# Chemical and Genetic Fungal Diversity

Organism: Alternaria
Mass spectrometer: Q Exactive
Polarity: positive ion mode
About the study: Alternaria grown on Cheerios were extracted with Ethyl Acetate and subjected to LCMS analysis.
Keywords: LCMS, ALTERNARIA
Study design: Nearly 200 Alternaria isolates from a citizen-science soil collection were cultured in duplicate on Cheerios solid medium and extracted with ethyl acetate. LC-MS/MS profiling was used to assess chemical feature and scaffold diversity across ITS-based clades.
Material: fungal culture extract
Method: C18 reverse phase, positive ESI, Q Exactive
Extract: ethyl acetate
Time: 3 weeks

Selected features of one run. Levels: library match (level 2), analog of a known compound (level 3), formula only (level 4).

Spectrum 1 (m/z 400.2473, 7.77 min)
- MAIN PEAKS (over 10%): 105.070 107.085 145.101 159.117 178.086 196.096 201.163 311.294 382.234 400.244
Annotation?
Formula C24H33NO4, ion [M+H]+. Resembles Altersetin (C1(=O)C(=C(O)C2(C)C(C=CC=CC)C=CC3CC(C)CCC32)C(O)=NC1C(C)O) but not peak for peak; possibly an isomer. Ambiguous: CC=CC=CC1C=CC2CC(C)CCC2C1(C)C(=O)c1c(O)[nH]c(C(C)O)c1O fits too. Compound class: Pyrrolines.
Fragment ions: 105.070 C8H9+ | 107.085 C8H11+ | 145.101 C11H13+ | 159.117 C12H15+ | 178.086 C10H12NO2+ | 196.096 C10H14NO3+ | 201.163 C15H21+ | 400.244 C24H34NO4+ precursor

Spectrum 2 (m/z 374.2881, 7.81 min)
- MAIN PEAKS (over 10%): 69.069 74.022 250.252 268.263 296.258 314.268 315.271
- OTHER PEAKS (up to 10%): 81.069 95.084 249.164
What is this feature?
Likely formula C20H39NO5 ([M+H]+, ion C20H40NO5+). Likely class: Carboxylic acids and derivatives.
Possible structures for C20H39NO5 [M+H]+ (probability): CCCCCCCCCCCCCC(CC(O)C(N)C(=O)O)OC(C)=O (in silico): 12% | something else: 88%
Fragment ions: 69.069 C5H9+ | 250.252 C17H32N+ | 268.263 C17H34NO+ | 296.258 C18H34NO2+ (C2H6O3 lost) | 314.268 C18H36NO3+ (C2H4O2 lost)

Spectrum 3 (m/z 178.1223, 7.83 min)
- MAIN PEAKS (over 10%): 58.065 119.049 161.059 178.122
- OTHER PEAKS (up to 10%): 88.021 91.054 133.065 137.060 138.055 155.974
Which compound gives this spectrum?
Ion formula C11H16NO+; adduct and structure open.
Possible structures for C11H16NO [M]+ (probability): (2-formylphenyl)methyl-trimethylazanium, C[N+](C)(C)Cc1ccccc1C=O: 25% | trimethyl(phenacyl)azanium, C[N+](C)(C)CC(=O)c1ccccc1: 4% | (3-formylphenyl)methyl-trimethylazanium, C[N+](C)(C)Cc1cccc(C=O)c1: 3% | something else: 68%
Fragment ions: 58.065 C3H8N+ | 91.054 C7H7+ (C4H9NO lost) | 119.049 C8H7O+ (C3H9N lost) | 133.065 C9H9O+ (C2H7N lost) | 178.122 C11H16NO+ precursor

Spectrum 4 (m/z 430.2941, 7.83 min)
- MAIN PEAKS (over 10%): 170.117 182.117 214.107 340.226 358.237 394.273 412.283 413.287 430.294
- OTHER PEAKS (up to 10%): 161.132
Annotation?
[M+H]+ of C26H39NO4; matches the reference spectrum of CCC(C)c1c(O)c(C(=O)C2C3C(C)CC(C)CC3C=CC2C2(C)OC2C)c(O)n1C.
Fragment ions: 161.132 C12H17+ | 170.117 C9H16NO2+ | 182.117 C10H16NO2+ | 214.107 C10H16NO4+ | 340.226 C22H30NO2+ (C4H10O2 lost) | 358.237 C22H32NO3+ (C4H8O lost) | 394.273 C26H36NO2+ (2 H2O lost) | 412.283 C26H38NO3+ (H2O lost) | 430.294 C26H40NO4+ precursor

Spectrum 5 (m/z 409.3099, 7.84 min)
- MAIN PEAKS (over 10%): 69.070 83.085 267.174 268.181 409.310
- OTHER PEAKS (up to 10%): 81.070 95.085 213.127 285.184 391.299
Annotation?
Best ion formula, uncertain: C28H41O2+. Likely class: Steroids and steroid derivatives.
Fragment ions: 69.070 C5H9+ | 81.070 C6H9+ | 83.085 C6H11+ | 95.085 C7H11+ | 213.127 C15H17O+ | 267.174 C19H23O+ | 268.181 C19H24O+• | 285.184 C19H25O2+ | 391.299 C28H39O+ (H2O lost) | 409.310 C28H41O2+ precursor

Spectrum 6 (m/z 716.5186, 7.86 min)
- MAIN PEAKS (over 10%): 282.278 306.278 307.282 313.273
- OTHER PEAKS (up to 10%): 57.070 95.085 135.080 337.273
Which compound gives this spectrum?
Ion formula C39H75NO8P+; adduct and structure open. Likely class: Glycerophospholipids.
Fragment ions: 282.278 C18H36NO+ | 306.278 C20H36NO+ | 313.273 C19H37O3+

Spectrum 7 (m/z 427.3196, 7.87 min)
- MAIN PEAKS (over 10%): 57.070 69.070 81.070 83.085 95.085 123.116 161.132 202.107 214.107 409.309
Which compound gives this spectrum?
Ion formula C28H43O3+; adduct and structure open. Likely class: Steroids and steroid derivatives.
Fragment ions: 57.070 C4H9+ | 69.070 C5H9+ | 81.070 C6H9+ | 83.085 C6H11+ | 95.085 C7H11+ | 123.116 C9H15+ | 161.132 C12H17+ | 409.309 C28H41O2+ (H2O lost)

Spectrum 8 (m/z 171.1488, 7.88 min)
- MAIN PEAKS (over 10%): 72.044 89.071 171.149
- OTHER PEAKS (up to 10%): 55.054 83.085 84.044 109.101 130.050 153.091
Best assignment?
Likely formula C9H18N2O ([M+H]+, ion C9H19N2O+).
Possible structures for C9H18N2O [M+H]+ (probability): 3-Cyclohexyl-1,1-dimethylurea, CN(C)C(=O)NC1CCCCC1: 14% | something else: 86%
Fragment ions: 72.044 C3H6NO+ (C6H13N lost) | 83.085 C6H11+ (C3H8N2O lost) | 84.044 C4H6NO+ (C5H13N lost) | 89.071 C3H9N2O+ (C6H10 lost) | 171.149 C9H19N2O+ precursor

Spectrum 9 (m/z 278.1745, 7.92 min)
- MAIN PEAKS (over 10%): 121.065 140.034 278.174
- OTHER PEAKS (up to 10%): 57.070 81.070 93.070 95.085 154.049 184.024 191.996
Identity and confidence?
Likely formula C16H23NO3 ([M+H]+, ion C16H24NO3+).
Possible structures for C16H23NO3 [M+H]+ (probability): Cordypyridone B, C=CC1(C)CC(C)CC(C)C1c1c(O)ccn(O)c1=O: 9% | CC1CC(C)C2c3c(ccn(O)c3=O)OC(C)C2(C)C1: 6% | Asperpyridone A, COn1ccc2c(c1=O)C1C(C)CC(C)CC1C(C)O2: 3% | something else: 82%
Fragment ions: 57.070 C4H9+ | 81.070 C6H9+ | 93.070 C7H9+ | 95.085 C7H11+ | 121.065 C8H9O+ | 140.034 C6H6NO3+ | 154.049 C7H8NO3+ | 278.174 C16H24NO3+ precursor

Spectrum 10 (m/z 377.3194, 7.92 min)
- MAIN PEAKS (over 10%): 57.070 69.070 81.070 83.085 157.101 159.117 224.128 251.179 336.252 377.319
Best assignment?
Ion formula C28H41+; adduct and structure open. Likely class: Steroids and steroid derivatives.
Fragment ions: 57.070 C4H9+ | 69.070 C5H9+ | 81.070 C6H9+ | 83.085 C6H11+ | 157.101 C12H13+ | 159.117 C12H15+ | 251.179 C19H23+ | 377.319 C28H41+ precursor

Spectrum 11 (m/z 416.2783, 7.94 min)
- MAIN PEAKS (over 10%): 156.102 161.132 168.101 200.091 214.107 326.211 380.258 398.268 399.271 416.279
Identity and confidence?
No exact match. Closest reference: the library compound, CCC(C)c1c(O)c(C(=O)C2C3C(C)CC(C)CC3C=CC2C2(C)OC2C)c(O)n1C ([M+H]+ 430.2952), shifted by -14.0157 (-CH2). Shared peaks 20, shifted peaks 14. Ion C25H38NO4+, neutral C25H37NO4. Most simply one CH2 fewer (demethylated form or lower homolog), position undetermined. The link is tentative.
Fragment ions: 156.102 C8H14NO2+ | 161.132 C12H17+ | 168.101 C9H14NO2+ | 200.091 C9H14NO4+ | 214.107 C10H16NO4+ | 326.211 C21H28NO2+ (C4H10O2 lost) | 380.258 C25H34NO2+ (2 H2O lost) | 398.268 C25H36NO3+ (H2O lost) | 416.279 C25H38NO4+ precursor

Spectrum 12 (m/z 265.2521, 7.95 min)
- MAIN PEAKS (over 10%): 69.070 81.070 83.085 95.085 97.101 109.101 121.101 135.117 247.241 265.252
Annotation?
Ion formula C18H33O+; adduct and structure open. Likely class: Fatty Acyls.
Fragment ions: 69.070 C5H9+ | 81.070 C6H9+ | 83.085 C6H11+ | 95.085 C7H11+ | 97.101 C7H13+ | 109.101 C8H13+ | 135.117 C10H15+ | 247.241 C18H31+ (H2O lost) | 265.252 C18H33O+ precursor

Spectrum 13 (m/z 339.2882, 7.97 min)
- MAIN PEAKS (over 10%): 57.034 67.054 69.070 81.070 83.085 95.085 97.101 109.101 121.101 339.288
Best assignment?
Ion formula C21H39O3+; adduct and structure open. Likely class: Glycerolipids.
Fragment ions: 57.034 C3H5O+ | 67.054 C5H7+ | 69.070 C5H9+ | 81.070 C6H9+ | 83.085 C6H11+ | 95.085 C7H11+ | 97.101 C7H13+ | 109.101 C8H13+ | 339.288 C21H39O3+ precursor

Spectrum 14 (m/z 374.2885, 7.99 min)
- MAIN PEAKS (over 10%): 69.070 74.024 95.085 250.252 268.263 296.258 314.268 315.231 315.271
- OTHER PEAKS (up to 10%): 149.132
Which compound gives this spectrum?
Likely formula C20H39NO5 ([M+H]+, ion C20H40NO5+). Likely class: Carboxylic acids and derivatives.
Possible structures for C20H39NO5 [M+H]+ (probability): CCCCCCCCCCCCCC(CC(O)C(N)C(=O)O)OC(C)=O (in silico): 12% | something else: 88%
Fragment ions: 69.070 C5H9+ | 74.024 C2H4NO2+ | 95.085 C7H11+ | 149.132 C11H17+ | 250.252 C17H32N+ | 268.263 C17H34NO+ | 296.258 C18H34NO2+ (C2H6O3 lost) | 314.268 C18H36NO3+ (C2H4O2 lost)

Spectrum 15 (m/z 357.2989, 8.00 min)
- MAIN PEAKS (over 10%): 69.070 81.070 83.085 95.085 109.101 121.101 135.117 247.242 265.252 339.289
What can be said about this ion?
MG 18:1, C21H40O4, [M+H]+ (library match). Belongs to monoacylglycerol.
Fragment ions: 69.070 C5H9+ | 81.070 C6H9+ | 83.085 C6H11+ | 95.085 C7H11+ | 109.101 C8H13+ | 135.117 C10H15+ | 247.242 C18H31+ | 265.252 C18H33O+ (C3H8O3 lost) | 339.289 C21H39O3+ (H2O lost)

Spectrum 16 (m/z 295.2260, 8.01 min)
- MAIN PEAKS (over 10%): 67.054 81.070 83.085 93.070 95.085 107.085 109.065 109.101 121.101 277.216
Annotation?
Ion formula C18H31O3+; adduct and structure open.
Fragment ions: 67.054 C5H7+ | 81.070 C6H9+ | 83.085 C6H11+ | 93.070 C7H9+ | 95.085 C7H11+ | 107.085 C8H11+ | 109.065 C7H9O+ | 109.101 C8H13+ | 277.216 C18H29O2+ (H2O lost)

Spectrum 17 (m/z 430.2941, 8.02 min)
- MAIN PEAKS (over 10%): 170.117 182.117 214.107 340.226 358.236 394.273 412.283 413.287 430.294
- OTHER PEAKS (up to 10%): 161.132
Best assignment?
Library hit: CCC(C)c1c(O)c(C(=O)C2C3C(C)CC(C)CC3C=CC2C2(C)OC2C)c(O)n1C; C26H39NO4; [M+H]+.
Fragment ions: 161.132 C12H17+ | 170.117 C9H16NO2+ | 182.117 C10H16NO2+ | 214.107 C10H16NO4+ | 340.226 C22H30NO2+ (C4H10O2 lost) | 358.236 C22H32NO3+ (C4H8O lost) | 394.273 C26H36NO2+ (2 H2O lost) | 412.283 C26H38NO3+ (H2O lost) | 430.294 C26H40NO4+ precursor

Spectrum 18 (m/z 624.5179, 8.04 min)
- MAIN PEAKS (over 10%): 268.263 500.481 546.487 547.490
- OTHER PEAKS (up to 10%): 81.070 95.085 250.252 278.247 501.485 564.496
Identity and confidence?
Ion formula C37H70NO6+; adduct and structure open.
Fragment ions: 81.070 C6H9+ | 95.085 C7H11+ | 250.252 C17H32N+ | 268.263 C17H34NO+ | 278.247 C18H32NO+ | 500.481 C34H62NO+ | 546.487 C35H64NO3+ (C2H6O3 lost) | 564.496 C35H66NO4+ (C2H4O2 lost)

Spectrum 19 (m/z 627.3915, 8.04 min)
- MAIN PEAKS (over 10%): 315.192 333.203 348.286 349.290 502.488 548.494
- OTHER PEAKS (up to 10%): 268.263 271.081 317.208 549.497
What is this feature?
No annotation.

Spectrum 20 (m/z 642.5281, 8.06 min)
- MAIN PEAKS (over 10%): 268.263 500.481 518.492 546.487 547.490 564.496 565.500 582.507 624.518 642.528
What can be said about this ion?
Best ion formula, uncertain: C37H72NO7+.
Fragment ions: 268.263 C17H34NO+ | 500.481 C34H62NO+ | 518.492 C34H64NO2+ | 546.487 C35H64NO3+ (C2H8O4 lost) | 564.496 C35H66NO4+ (C2H6O3 lost) | 582.507 C35H68NO5+ (C2H4O2 lost) | 624.518 C37H70NO6+ (H2O lost) | 642.528 C37H72NO7+ precursor

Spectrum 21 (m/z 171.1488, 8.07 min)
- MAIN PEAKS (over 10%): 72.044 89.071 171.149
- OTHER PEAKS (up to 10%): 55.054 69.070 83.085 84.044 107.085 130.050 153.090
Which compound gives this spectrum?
Likely formula C9H18N2O ([M+H]+, ion C9H19N2O+).
Possible structures for C9H18N2O [M+H]+ (probability): 3-Cyclohexyl-1,1-dimethylurea, CN(C)C(=O)NC1CCCCC1: 14% | something else: 86%
Fragment ions: 55.054 C4H7+ | 69.070 C5H9+ | 72.044 C3H6NO+ (C6H13N lost) | 83.085 C6H11+ (C3H8N2O lost) | 84.044 C4H6NO+ (C5H13N lost) | 89.071 C3H9N2O+ (C6H10 lost) | 107.085 C8H11+ (CH8N2O lost) | 171.149 C9H19N2O+ precursor

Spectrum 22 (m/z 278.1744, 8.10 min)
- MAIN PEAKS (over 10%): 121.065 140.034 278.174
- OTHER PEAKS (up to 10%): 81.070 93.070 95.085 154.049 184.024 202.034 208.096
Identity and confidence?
Likely formula C16H23NO3 ([M+H]+, ion C16H24NO3+).
Possible structures for C16H23NO3 [M+H]+ (probability): Cordypyridone B, C=CC1(C)CC(C)CC(C)C1c1c(O)ccn(O)c1=O: 9% | CC1CC(C)C2c3c(ccn(O)c3=O)OC(C)C2(C)C1: 6% | Asperpyridone A, COn1ccc2c(c1=O)C1C(C)CC(C)CC1C(C)O2: 3% | something else: 82%
Fragment ions: 81.070 C6H9+ | 93.070 C7H9+ | 95.085 C7H11+ | 121.065 C8H9O+ | 140.034 C6H6NO3+ | 154.049 C7H8NO3+ | 208.096 C11H14NO3+ (C5H10 lost) | 278.174 C16H24NO3+ precursor

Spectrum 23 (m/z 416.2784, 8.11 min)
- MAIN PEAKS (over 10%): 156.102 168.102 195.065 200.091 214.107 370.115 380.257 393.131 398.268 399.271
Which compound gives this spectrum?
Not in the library, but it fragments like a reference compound (CCC(C)c1c(O)c(C(=O)C2C3C(C)CC(C)CC3C=CC2C2(C)OC2C)c(O)n1C) offset by -14.0157 = -CH2. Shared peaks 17, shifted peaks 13. That gives C25H37NO4 ([M+H]+). Treat the relationship as a lead only.
Fragment ions: 156.102 C8H14NO2+ | 168.102 C9H14NO2+ | 200.091 C9H14NO4+ | 214.107 C10H16NO4+ | 380.257 C25H34NO2+ (2 H2O lost) | 398.268 C25H36NO3+ (H2O lost)

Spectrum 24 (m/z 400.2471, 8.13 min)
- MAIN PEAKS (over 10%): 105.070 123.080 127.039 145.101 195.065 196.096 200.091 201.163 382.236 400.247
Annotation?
Level 3: C24H33NO4 | [M+H]+ | Altersetin or isomer | CC=CC=CC1C=CC2CC(C)CCC2C1(C)C(O)=C1C(=O)C(C(C)O)N=C1O Ambiguous: CC=CC=CC1C=CC2CC(C)CCC2C1(C)C(=O)c1c(O)[nH]c(C(C)O)c1O fits too. Class: Organoheterocyclic compounds / Pyrrolines.
Fragment ions: 105.070 C8H9+ | 145.101 C11H13+ | 196.096 C10H14NO3+ | 201.163 C15H21+ | 382.236 C24H32NO3+ (H2O lost) | 400.247 C24H34NO4+ precursor

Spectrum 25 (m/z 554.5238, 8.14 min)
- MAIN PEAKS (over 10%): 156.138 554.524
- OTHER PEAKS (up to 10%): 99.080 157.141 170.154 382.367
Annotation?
C33H68N3O3+ fits the precursor and fragments; [M+H]+ of C33H67N3O3. Structure not assigned.
Fragment ions: 156.138 C9H18NO+ | 382.367 C24H48NO2+ | 554.524 C33H68N3O3+ precursor

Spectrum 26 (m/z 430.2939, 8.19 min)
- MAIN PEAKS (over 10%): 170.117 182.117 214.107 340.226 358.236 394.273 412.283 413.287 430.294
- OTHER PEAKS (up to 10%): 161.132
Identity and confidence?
[M+H]+ of C26H39NO4; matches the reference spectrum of CCC(C)c1c(O)c(C(=O)C2C3C(C)CC(C)CC3C=CC2C2(C)OC2C)c(O)n1C.
Fragment ions: 161.132 C12H17+ | 170.117 C9H16NO2+ | 182.117 C10H16NO2+ | 214.107 C10H16NO4+ | 340.226 C22H30NO2+ (C4H10O2 lost) | 358.236 C22H32NO3+ (C4H8O lost) | 394.273 C26H36NO2+ (2 H2O lost) | 412.283 C26H38NO3+ (H2O lost) | 430.294 C26H40NO4+ precursor

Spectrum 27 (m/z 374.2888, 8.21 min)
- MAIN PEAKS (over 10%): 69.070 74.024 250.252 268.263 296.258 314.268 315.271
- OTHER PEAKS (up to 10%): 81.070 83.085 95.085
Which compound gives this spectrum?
Likely formula C20H39NO5 ([M+H]+, ion C20H40NO5+). Likely class: Carboxylic acids and derivatives.
Possible structures for C20H39NO5 [M+H]+ (probability): CCCCCCCCCCCCCC(CC(O)C(N)C(=O)O)OC(C)=O (in silico): 12% | something else: 88%
Fragment ions: 69.070 C5H9+ | 74.024 C2H4NO2+ | 81.070 C6H9+ | 83.085 C6H11+ | 95.085 C7H11+ | 250.252 C17H32N+ | 268.263 C17H34NO+ | 296.258 C18H34NO2+ (C2H6O3 lost) | 314.268 C18H36NO3+ (C2H4O2 lost)

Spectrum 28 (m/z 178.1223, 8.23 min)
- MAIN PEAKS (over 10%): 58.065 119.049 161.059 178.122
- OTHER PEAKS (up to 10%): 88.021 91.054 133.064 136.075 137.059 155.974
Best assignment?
Ion formula C11H16NO+; adduct and structure open.
Possible structures for C11H16NO [M]+ (probability): (2-formylphenyl)methyl-trimethylazanium, C[N+](C)(C)Cc1ccccc1C=O: 25% | trimethyl(phenacyl)azanium, C[N+](C)(C)CC(=O)c1ccccc1: 4% | (3-formylphenyl)methyl-trimethylazanium, C[N+](C)(C)Cc1cccc(C=O)c1: 3% | something else: 68%
Fragment ions: 58.065 C3H8N+ | 91.054 C7H7+ (C4H9NO lost) | 119.049 C8H7O+ (C3H9N lost) | 133.064 C9H9O+ (C2H7N lost) | 136.075 C8H10NO+ (C3H6 lost) | 178.122 C11H16NO+ precursor

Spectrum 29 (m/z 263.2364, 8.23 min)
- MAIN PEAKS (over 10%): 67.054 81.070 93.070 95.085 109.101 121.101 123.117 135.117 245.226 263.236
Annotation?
Ion formula C18H31O+; adduct and structure open. Likely class: Fatty Acyls.
Fragment ions: 67.054 C5H7+ | 81.070 C6H9+ | 93.070 C7H9+ | 95.085 C7H11+ | 109.101 C8H13+ | 123.117 C9H15+ | 135.117 C10H15+ | 245.226 C18H29+ (H2O lost) | 263.236 C18H31O+ precursor

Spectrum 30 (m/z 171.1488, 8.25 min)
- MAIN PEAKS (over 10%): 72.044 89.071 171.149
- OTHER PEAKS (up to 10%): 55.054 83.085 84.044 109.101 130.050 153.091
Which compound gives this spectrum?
Likely formula C9H18N2O ([M+H]+, ion C9H19N2O+).
Possible structures for C9H18N2O [M+H]+ (probability): 3-Cyclohexyl-1,1-dimethylurea, CN(C)C(=O)NC1CCCCC1: 14% | something else: 86%
Fragment ions: 55.054 C4H7+ | 72.044 C3H6NO+ (C6H13N lost) | 83.085 C6H11+ (C3H8N2O lost) | 84.044 C4H6NO+ (C5H13N lost) | 89.071 C3H9N2O+ (C6H10 lost) | 171.149 C9H19N2O+ precursor

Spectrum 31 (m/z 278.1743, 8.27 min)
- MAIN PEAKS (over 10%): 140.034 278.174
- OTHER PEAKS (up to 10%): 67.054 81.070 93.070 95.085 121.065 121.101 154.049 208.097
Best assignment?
Likely formula C16H23NO3 ([M+H]+, ion C16H24NO3+).
Possible structures for C16H23NO3 [M+H]+ (probability): Cordypyridone B, C=CC1(C)CC(C)CC(C)C1c1c(O)ccn(O)c1=O: 9% | CC1CC(C)C2c3c(ccn(O)c3=O)OC(C)C2(C)C1: 6% | Asperpyridone A, COn1ccc2c(c1=O)C1C(C)CC(C)CC1C(C)O2: 3% | something else: 82%
Fragment ions: 67.054 C5H7+ | 81.070 C6H9+ | 93.070 C7H9+ | 95.085 C7H11+ | 121.065 C8H9O+ | 140.034 C6H6NO3+ | 154.049 C7H8NO3+ | 208.097 C11H14NO3+ (C5H10 lost) | 278.174 C16H24NO3+ precursor

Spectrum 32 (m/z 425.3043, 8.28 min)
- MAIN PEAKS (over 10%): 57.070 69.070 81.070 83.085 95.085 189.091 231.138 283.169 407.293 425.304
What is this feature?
Ion formula C28H41O3+; adduct and structure open.
Fragment ions: 57.070 C4H9+ | 69.070 C5H9+ | 81.070 C6H9+ | 83.085 C6H11+ | 95.085 C7H11+ | 189.091 C12H13O2+ | 231.138 C15H19O2+ | 283.169 C19H23O2+ | 407.293 C28H39O2+ (H2O lost) | 425.304 C28H41O3+ precursor

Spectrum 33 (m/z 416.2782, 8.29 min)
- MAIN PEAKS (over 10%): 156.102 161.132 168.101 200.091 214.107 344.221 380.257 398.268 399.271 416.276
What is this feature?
Level 3: related to the [M+H]+ ion of a known compound, CCC(C)c1c(O)c(C(=O)C2C3C(C)CC(C)CC3C=CC2C2(C)OC2C)c(O)n1C, with -CH2 (-14.0157 Da). 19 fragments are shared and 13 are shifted. Likely C25H37NO4, observed as [M+H]+. Reads as one CH2 fewer (demethylated form or lower homolog). The formula is firmer than the structure.
Fragment ions: 156.102 C8H14NO2+ | 161.132 C12H17+ | 168.101 C9H14NO2+ | 200.091 C9H14NO4+ | 214.107 C10H16NO4+ | 344.221 C21H30NO3+ (C4H8O lost) | 380.257 C25H34NO2+ (2 H2O lost) | 398.268 C25H36NO3+ (H2O lost) | 416.276 C25H38NO4+ precursor

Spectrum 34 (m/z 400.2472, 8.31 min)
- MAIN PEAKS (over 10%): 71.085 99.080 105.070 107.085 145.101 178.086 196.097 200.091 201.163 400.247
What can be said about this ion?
[M+H]+ of C24H33NO4. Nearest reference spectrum Altersetin, C(=CC)C=CC1C=CC2CC(C)CCC2C1(C)C(O)=C1C(=O)C(C(C)O)N=C1O; the fit is partial, so an isomer is as likely. Ambiguous: CC=CC=CC1C=CC2CC(C)CCC2C1(C)C(=O)c1c(O)[nH]c(C(C)O)c1O fits too. Compound class: Organoheterocyclic compounds > Pyrrolines.
Fragment ions: 105.070 C8H9+ | 107.085 C8H11+ | 145.101 C11H13+ | 178.086 C10H12NO2+ | 196.097 C10H14NO3+ | 201.163 C15H21+ | 400.247 C24H34NO4+ precursor

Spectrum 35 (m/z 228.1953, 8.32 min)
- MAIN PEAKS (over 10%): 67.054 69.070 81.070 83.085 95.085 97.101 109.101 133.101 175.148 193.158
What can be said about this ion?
Ion formula C13H26NO2+; adduct and structure open. Likely class: Fatty Acyls.
Fragment ions: 67.054 C5H7+ | 69.070 C5H9+ | 81.070 C6H9+ | 83.085 C6H11+ | 95.085 C7H11+ | 97.101 C7H13+ | 109.101 C8H13+ | 133.101 C10H13+ (C3H13NO2 lost) | 175.148 C13H19+ (2 H2O + NH3 lost) | 193.158 C13H21O+ (H2O + NH3 lost)

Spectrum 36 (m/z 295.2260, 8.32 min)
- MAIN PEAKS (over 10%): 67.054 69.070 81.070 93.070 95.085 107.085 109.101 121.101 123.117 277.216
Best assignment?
Ion formula C18H31O3+; adduct and structure open.
Fragment ions: 67.054 C5H7+ | 69.070 C5H9+ | 81.070 C6H9+ | 93.070 C7H9+ | 95.085 C7H11+ | 107.085 C8H11+ | 109.101 C8H13+ | 123.117 C9H15+ | 277.216 C18H29O2+ (H2O lost)

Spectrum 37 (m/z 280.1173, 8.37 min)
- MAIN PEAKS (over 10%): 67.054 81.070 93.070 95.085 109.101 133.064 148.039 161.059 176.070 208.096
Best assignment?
Ion formula C14H18NO5+; adduct and structure open.
Fragment ions: 67.054 C5H7+ | 81.070 C6H9+ | 93.070 C7H9+ | 95.085 C7H11+ | 109.101 C8H13+ | 133.064 C9H9O+ | 148.039 C8H6NO2+ | 161.059 C10H9O2+ | 176.070 C10H10NO2+ | 208.096 C11H14NO3+ (C3H4O2 lost)

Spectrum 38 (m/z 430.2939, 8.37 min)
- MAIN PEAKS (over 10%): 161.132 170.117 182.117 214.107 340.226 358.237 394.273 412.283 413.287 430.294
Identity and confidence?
C26H39NO4, [M+H]+, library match (level 2). SMILES c1(O)c(C(=O)C2C3C(C)CC(C)CC3C=CC2C2(C)OC2C)c(O)c(C(C)CC)n1C.
Fragment ions: 161.132 C12H17+ | 170.117 C9H16NO2+ | 182.117 C10H16NO2+ | 214.107 C10H16NO4+ | 340.226 C22H30NO2+ (C4H10O2 lost) | 358.237 C22H32NO3+ (C4H8O lost) | 394.273 C26H36NO2+ (2 H2O lost) | 412.283 C26H38NO3+ (H2O lost) | 430.294 C26H40NO4+ precursor
